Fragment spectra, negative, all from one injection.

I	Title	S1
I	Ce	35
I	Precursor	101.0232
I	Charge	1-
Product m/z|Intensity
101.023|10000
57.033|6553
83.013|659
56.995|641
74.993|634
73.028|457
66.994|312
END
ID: Ion formula C4H5O3-; adduct and structure open. Retention time: 10.2 min.
Peak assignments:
101.023 = C4H5O3- (precursor)
83.013 = C4H3O2- loss of H2O
73.028 = C3H5O2- loss of CO
57.033 = C3H5O- loss of CO2

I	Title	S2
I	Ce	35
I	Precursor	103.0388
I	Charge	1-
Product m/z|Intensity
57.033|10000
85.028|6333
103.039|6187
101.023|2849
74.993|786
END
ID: Ion formula C4H7O3-; adduct and structure open. Retention time: 10.8 min.
Peak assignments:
103.039 = C4H7O3- (precursor)
85.028 = C4H5O2- loss of H2O
57.033 = C3H5O- loss of CH2O2

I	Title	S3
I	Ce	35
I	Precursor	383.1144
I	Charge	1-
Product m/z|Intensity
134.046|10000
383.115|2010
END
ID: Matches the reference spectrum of S-adenosylhomocysteine. Formula C14H20N6O5S, ion [M-H]-, structure Nc1ncnc2c1ncn2C1OC(CSCCC(N)C(=O)O)C(O)C1O. Retention time: 9.9 min.
Peak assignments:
383.115 = C14H19N6O5S- (precursor)
134.046 = C5H4N5- deprotonated adenine

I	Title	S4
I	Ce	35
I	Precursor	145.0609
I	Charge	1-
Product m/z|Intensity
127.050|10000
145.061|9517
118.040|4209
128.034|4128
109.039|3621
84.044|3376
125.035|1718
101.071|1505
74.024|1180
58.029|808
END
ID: Neutral formula C5H10N2O3 ([M-H]-); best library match Glutamine, SMILES C(=O)(O)C(N)CCC(N)=O. Ambiguous: Ala-gly (CC(N)C(=O)NCC(=O)O) fits too. Class: Carboxylic acids and derivatives. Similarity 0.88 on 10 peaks. Retention time: 11.0 min.
Peak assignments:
145.061 = C5H9N2O3- (precursor)
128.034 = C5H6NO3- loss of NH3
127.050 = C5H7N2O2- loss of H2O
109.039 = C5H5N2O- loss of 2 H2O
101.071 = C4H9N2O- loss of CO2
84.044 = C4H6NO- loss of CH3NO2
74.024 = C2H4NO2- loss of C3H5NO
58.029 = C2H4NO- loss of C3H5NO2

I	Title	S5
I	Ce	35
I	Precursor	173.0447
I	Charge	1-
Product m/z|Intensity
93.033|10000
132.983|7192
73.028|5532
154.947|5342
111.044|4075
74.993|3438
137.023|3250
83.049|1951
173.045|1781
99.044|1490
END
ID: Ion formula C7H9O5-; adduct and structure open. Retention time: 10.8 min.
Peak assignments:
173.045 = C7H9O5- (precursor)
137.023 = C7H5O3- loss of 2 H2O
111.044 = C6H7O2- loss of CH2O3
99.044 = C5H7O2- loss of C2H2O3
93.033 = C6H5O- loss of CH4O4
83.049 = C5H7O- loss of C2H2O4
73.028 = C3H5O2-

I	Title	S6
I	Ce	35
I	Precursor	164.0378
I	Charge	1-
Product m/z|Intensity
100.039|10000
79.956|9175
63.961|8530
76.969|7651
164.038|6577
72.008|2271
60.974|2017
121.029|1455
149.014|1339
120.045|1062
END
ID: Neutral formula C5H11NO3S ([M-H]-); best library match Methionine sulfoxide, SMILES CS(=O)CCC(N)C(=O)O. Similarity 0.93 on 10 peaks. Retention time: 9.6 min.
Peak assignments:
164.038 = C5H10NO3S- (precursor)
100.039 = C4H6NO2- (*CCC(N)C(=O)O)
76.969 = CHO2S- loss of C4H9NO
72.008 = C2H2NO2- loss of C3H8OS
60.974 = CHOS-

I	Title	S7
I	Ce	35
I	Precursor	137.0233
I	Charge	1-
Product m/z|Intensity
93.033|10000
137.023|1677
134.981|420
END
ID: Ion formula C7H5O3-; adduct and structure open. Retention time: 11.0 min.
Peak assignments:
137.023 = C7H5O3- (precursor)
93.033 = C6H5O- loss of CO2

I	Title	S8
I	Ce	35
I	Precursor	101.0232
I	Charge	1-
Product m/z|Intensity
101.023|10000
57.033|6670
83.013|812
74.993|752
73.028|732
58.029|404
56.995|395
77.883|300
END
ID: Ion formula C4H5O3-; adduct and structure open. Retention time: 11.4 min.
Peak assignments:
101.023 = C4H5O3- (precursor)
83.013 = C4H3O2- loss of H2O
73.028 = C3H5O2- loss of CO
57.033 = C3H5O- loss of CO2

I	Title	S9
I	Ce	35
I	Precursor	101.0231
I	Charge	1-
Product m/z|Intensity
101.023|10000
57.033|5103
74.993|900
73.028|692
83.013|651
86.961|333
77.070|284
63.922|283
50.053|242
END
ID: Ion formula C4H5O3-; adduct and structure open. Retention time: 10.4 min.
Peak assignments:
101.023 = C4H5O3- (precursor)
83.013 = C4H3O2- loss of H2O
73.028 = C3H5O2- loss of CO
57.033 = C3H5O- loss of CO2

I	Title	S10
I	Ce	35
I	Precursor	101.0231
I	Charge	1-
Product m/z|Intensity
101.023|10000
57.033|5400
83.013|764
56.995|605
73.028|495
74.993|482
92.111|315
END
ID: Ion formula C4H5O3-; adduct and structure open. Retention time: 10.8 min.
Peak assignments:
101.023 = C4H5O3- (precursor)
83.013 = C4H3O2- loss of H2O
73.028 = C3H5O2- loss of CO
57.033 = C3H5O- loss of CO2

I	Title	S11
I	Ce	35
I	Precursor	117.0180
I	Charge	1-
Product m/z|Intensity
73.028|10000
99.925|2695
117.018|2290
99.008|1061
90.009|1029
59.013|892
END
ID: Ion formula C4H5O4-; adduct and structure open. Retention time: 9.6 min.
Peak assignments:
117.018 = C4H5O4- (precursor)
99.008 = C4H3O3- loss of H2O
73.028 = C3H5O2- loss of CO2
59.013 = C2H3O2- loss of C2H2O2

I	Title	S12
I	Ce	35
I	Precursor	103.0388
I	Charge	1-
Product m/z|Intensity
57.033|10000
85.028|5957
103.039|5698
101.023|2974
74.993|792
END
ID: Ion formula C4H7O3-; adduct and structure open. Retention time: 11.0 min.
Peak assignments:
103.039 = C4H7O3- (precursor)
85.028 = C4H5O2- loss of H2O
57.033 = C3H5O- loss of CH2O2

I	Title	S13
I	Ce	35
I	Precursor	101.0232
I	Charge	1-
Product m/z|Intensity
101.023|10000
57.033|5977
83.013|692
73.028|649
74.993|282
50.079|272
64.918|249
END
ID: Ion formula C4H5O3-; adduct and structure open. Retention time: 10.0 min.
Peak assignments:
101.023 = C4H5O3- (precursor)
83.013 = C4H3O2- loss of H2O
73.028 = C3H5O2- loss of CO
57.033 = C3H5O- loss of CO2

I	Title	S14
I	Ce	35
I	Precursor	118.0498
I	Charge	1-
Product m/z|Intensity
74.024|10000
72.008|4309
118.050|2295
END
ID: Ion formula C4H8NO3-; adduct and structure open. Retention time: 10.4 min.
Peak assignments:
118.050 = C4H8NO3- (precursor)
74.024 = C2H4NO2- loss of C2H4O
72.008 = C2H2NO2- loss of C2H6O

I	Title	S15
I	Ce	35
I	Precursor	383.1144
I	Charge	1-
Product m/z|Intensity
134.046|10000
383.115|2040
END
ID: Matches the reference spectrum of S-adenosylhomocysteine. Formula C14H20N6O5S, ion [M-H]-, structure Nc1ncnc2c1ncn2C1OC(CSCCC(N)C(=O)O)C(O)C1O. Retention time: 9.7 min.
Peak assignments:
383.115 = C14H19N6O5S- (precursor)
134.046 = C5H4N5- deprotonated adenine

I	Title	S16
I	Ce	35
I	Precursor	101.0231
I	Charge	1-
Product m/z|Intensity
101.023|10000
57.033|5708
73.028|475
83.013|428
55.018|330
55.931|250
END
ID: Ion formula C4H5O3-; adduct and structure open. Retention time: 9.8 min.
Peak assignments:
101.023 = C4H5O3- (precursor)
83.013 = C4H3O2- loss of H2O
73.028 = C3H5O2- loss of CO
57.033 = C3H5O- loss of CO2
55.018 = C3H3O- loss of CH2O2

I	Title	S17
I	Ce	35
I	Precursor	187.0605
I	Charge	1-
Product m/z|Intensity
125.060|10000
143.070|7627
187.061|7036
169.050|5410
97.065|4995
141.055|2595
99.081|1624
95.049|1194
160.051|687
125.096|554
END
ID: Ion formula C8H11O5-; adduct and structure open. Retention time: 10.6 min.
Peak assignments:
187.061 = C8H11O5- (precursor)
169.050 = C8H9O4- loss of H2O
143.070 = C7H11O3- loss of CO2
141.055 = C7H9O3- loss of CH2O2
125.060 = C7H9O2- loss of CH2O3
99.081 = C6H11O- loss of C2O4
97.065 = C6H9O- loss of C2H2O4
95.049 = C6H7O- loss of C2H4O4

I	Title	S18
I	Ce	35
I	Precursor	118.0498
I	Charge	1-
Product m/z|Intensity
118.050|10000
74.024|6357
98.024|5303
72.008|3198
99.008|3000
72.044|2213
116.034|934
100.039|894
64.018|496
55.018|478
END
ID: Ion formula C4H8NO3-; adduct and structure open. Retention time: 10.6 min.
Peak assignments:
118.050 = C4H8NO3- (precursor)
100.039 = C4H6NO2- loss of H2O
74.024 = C2H4NO2- loss of C2H4O
72.044 = C3H6NO- loss of CH2O2
72.008 = C2H2NO2- loss of C2H6O
64.018 = C4H2N- loss of 3 H2O
55.018 = C3H3O- loss of CH5NO2

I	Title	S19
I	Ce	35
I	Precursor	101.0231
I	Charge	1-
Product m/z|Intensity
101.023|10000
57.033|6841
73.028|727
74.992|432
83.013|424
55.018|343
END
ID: Ion formula C4H5O3-; adduct and structure open. Retention time: 9.7 min.
Peak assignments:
101.023 = C4H5O3- (precursor)
83.013 = C4H3O2- loss of H2O
73.028 = C3H5O2- loss of CO
57.033 = C3H5O- loss of CO2
55.018 = C3H3O- loss of CH2O2

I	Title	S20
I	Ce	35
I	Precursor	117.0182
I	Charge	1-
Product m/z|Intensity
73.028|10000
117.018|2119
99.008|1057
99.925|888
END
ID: C4H5O4-; most likely C4H6O4 as [M-H]-. No structure assigned. Retention time: 9.8 min.
Peak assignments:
117.018 = C4H5O4- (precursor)
99.008 = C4H3O3- loss of H2O
73.028 = C3H5O2- loss of CO2
Possible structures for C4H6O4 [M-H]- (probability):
0.37 Succinic acid, O=C(O)CCC(=O)O
0.63 not listed

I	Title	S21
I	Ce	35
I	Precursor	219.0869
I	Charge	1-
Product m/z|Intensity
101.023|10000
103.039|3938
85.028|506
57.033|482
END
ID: Ion formula C9H15O6-; adduct and structure open. Retention time: 9.4 min.
Peak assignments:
103.039 = C4H7O3-
101.023 = C4H5O3-
85.028 = C4H5O2-
57.033 = C3H5O-

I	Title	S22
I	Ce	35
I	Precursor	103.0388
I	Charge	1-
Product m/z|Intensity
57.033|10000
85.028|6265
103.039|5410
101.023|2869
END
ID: Ion formula C4H7O3-; adduct and structure open. Retention time: 9.8 min.
Peak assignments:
103.039 = C4H7O3- (precursor)
85.028 = C4H5O2- loss of H2O
57.033 = C3H5O- loss of CH2O2

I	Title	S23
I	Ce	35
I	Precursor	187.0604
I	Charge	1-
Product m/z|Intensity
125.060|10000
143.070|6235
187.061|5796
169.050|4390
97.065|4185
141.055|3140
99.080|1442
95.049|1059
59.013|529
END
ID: Ion formula C8H11O5-; adduct and structure open. Retention time: 10.8 min.
Peak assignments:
187.061 = C8H11O5- (precursor)
169.050 = C8H9O4- loss of H2O
143.070 = C7H11O3- loss of CO2
141.055 = C7H9O3- loss of CH2O2
125.060 = C7H9O2- loss of CH2O3
99.080 = C6H11O- loss of C2O4
97.065 = C6H9O- loss of C2H2O4
95.049 = C6H7O- loss of C2H4O4
59.013 = C2H3O2-

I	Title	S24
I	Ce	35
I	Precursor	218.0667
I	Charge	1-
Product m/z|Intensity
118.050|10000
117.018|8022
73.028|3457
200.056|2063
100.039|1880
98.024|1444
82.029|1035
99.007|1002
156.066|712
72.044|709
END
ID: Ion formula C8H12NO6-; adduct and structure open. Class: Carboxylic acids and derivatives. Retention time: 10.8 min.
Peak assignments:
200.056 = C8H10NO5- loss of H2O
156.066 = C7H10NO3- loss of CH2O3
118.050 = C4H8NO3-
117.018 = C4H5O4-
100.039 = C4H6NO2-
99.007 = C4H3O3-
98.024 = C4H4NO2-
82.029 = C4H4NO-
73.028 = C3H5O2-
72.044 = C3H6NO-

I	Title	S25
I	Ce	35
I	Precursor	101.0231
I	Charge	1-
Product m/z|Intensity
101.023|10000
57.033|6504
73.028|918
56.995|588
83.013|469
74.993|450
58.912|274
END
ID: Ion formula C4H5O3-; adduct and structure open. Retention time: 11.2 min.
Peak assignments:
101.023 = C4H5O3- (precursor)
83.013 = C4H3O2- loss of H2O
73.028 = C3H5O2- loss of CO
57.033 = C3H5O- loss of CO2

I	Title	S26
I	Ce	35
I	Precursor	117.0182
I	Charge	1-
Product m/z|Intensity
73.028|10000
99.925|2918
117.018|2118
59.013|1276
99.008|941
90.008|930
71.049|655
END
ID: Ion formula C4H5O4-; adduct and structure open. Retention time: 9.4 min.
Peak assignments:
117.018 = C4H5O4- (precursor)
99.008 = C4H3O3- loss of H2O
73.028 = C3H5O2- loss of CO2
59.013 = C2H3O2- loss of C2H2O2

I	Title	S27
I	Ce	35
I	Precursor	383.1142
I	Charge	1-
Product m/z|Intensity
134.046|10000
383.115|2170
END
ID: Neutral formula C14H20N6O5S ([M-H]-); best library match S-adenosylhomocysteine, SMILES Nc1ncnc2c1ncn2C1OC(CSCCC(N)C(=O)O)C(O)C1O. Retention time: 10.2 min.
Peak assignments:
383.115 = C14H19N6O5S- (precursor)
134.046 = C5H4N5- deprotonated adenine

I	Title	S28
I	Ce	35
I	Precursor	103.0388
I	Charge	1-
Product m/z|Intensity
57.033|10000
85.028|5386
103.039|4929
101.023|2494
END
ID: Ion formula C4H7O3-; adduct and structure open. Retention time: 10.0 min.
Peak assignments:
103.039 = C4H7O3- (precursor)
85.028 = C4H5O2- loss of H2O
57.033 = C3H5O- loss of CH2O2

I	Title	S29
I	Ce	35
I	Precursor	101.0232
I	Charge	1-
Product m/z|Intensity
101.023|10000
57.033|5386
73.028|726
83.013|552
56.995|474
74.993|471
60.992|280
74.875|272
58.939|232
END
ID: Ion formula C4H5O3-; adduct and structure open. Retention time: 10.6 min.
Peak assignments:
101.023 = C4H5O3- (precursor)
83.013 = C4H3O2- loss of H2O
73.028 = C3H5O2- loss of CO
60.992 = CHO3- loss of C3H4
57.033 = C3H5O- loss of CO2

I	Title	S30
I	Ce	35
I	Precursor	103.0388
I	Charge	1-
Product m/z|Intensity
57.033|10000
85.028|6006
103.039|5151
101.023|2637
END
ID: Ion formula C4H7O3-; adduct and structure open. Retention time: 10.2 min.
Peak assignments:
103.039 = C4H7O3- (precursor)
85.028 = C4H5O2- loss of H2O
57.033 = C3H5O- loss of CH2O2

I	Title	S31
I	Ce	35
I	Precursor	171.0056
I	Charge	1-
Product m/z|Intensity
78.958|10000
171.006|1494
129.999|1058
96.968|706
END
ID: C3H8O6P-; most likely C3H9O6P as [M-H]-. No structure assigned. Retention time: 11.3 min.
Peak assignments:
171.006 = C3H8O6P- (precursor)
96.968 = H2O4P- loss of C3H6O2
78.958 = O3P- loss of C3H8O3
Possible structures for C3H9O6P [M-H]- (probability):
0.27 Glycerol 3-phosphate, O=P(O)(O)OCC(O)CO
0.23 Glycerol 2-phosphate, O=P(O)(O)OC(CO)CO
0.50 not listed

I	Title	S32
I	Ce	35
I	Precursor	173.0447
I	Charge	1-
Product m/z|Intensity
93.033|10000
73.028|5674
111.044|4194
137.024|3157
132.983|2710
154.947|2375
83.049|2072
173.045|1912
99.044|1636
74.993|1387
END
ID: Ion formula C7H9O5-; adduct and structure open. Retention time: 11.2 min.
Peak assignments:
173.045 = C7H9O5- (precursor)
137.024 = C7H5O3- loss of 2 H2O
111.044 = C6H7O2- loss of CH2O3
99.044 = C5H7O2- loss of C2H2O3
93.033 = C6H5O- loss of CH4O4
83.049 = C5H7O- loss of C2H2O4
73.028 = C3H5O2-

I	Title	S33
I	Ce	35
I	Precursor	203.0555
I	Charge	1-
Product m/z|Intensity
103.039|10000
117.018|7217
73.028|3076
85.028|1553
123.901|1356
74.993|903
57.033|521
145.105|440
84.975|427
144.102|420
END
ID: Ion formula C8H11O6-; adduct and structure open. Retention time: 10.2 min.
Peak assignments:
117.018 = C4H5O4- loss of C4H6O2
103.039 = C4H7O3-
85.028 = C4H5O2-
73.028 = C3H5O2-
57.033 = C3H5O-

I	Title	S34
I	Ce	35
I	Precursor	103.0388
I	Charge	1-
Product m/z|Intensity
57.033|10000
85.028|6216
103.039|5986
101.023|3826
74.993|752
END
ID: Ion formula C4H7O3-; adduct and structure open. Retention time: 11.2 min.
Peak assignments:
103.039 = C4H7O3- (precursor)
85.028 = C4H5O2- loss of H2O
57.033 = C3H5O- loss of CH2O2

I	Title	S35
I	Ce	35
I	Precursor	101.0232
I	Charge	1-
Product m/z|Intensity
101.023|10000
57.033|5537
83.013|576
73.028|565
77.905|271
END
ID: Ion formula C4H5O3-; adduct and structure open. Retention time: 9.5 min.
Peak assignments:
101.023 = C4H5O3- (precursor)
83.013 = C4H3O2- loss of H2O
73.028 = C3H5O2- loss of CO
57.033 = C3H5O- loss of CO2

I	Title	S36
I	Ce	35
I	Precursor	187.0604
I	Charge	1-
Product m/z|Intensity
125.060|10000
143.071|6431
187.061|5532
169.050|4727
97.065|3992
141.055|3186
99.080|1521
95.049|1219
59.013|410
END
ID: Ion formula C8H11O5-; adduct and structure open. Retention time: 10.9 min.
Peak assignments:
187.061 = C8H11O5- (precursor)
169.050 = C8H9O4- loss of H2O
143.071 = C7H11O3- loss of CO2
141.055 = C7H9O3- loss of CH2O2
125.060 = C7H9O2- loss of CH2O3
99.080 = C6H11O- loss of C2O4
97.065 = C6H9O- loss of C2H2O4
95.049 = C6H7O- loss of C2H4O4
59.013 = C2H3O2-

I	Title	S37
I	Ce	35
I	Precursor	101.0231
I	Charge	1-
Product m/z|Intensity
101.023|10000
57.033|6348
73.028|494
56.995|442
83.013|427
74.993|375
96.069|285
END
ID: Ion formula C4H5O3-; adduct and structure open. Retention time: 11.0 min.
Peak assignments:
101.023 = C4H5O3- (precursor)
83.013 = C4H3O2- loss of H2O
73.028 = C3H5O2- loss of CO
57.033 = C3H5O- loss of CO2

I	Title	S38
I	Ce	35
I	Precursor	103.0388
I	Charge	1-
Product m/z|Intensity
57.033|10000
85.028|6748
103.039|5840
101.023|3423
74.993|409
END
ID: Ion formula C4H7O3-; adduct and structure open. Retention time: 10.4 min.
Peak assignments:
103.039 = C4H7O3- (precursor)
85.028 = C4H5O2- loss of H2O
57.033 = C3H5O- loss of CH2O2

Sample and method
Instrument: Q Exactive
Preparation in this study: Particulate cells on PVDF filters extracted by mechanical and chemical disruption; ZIC-pHILIC column, polarity switching, Q Exactive HF-X Orbitrap, DDA, 60,000 resolution, m/z 60-900.
Run type: standard
Material: standard mix of compounds in water
Method: HILIC negative mode DDA
This injection: sample source: Standards; chromatography: HILIC; SeQuant ZIC- pHILIC (150 x 2.1mm,5um)
Project: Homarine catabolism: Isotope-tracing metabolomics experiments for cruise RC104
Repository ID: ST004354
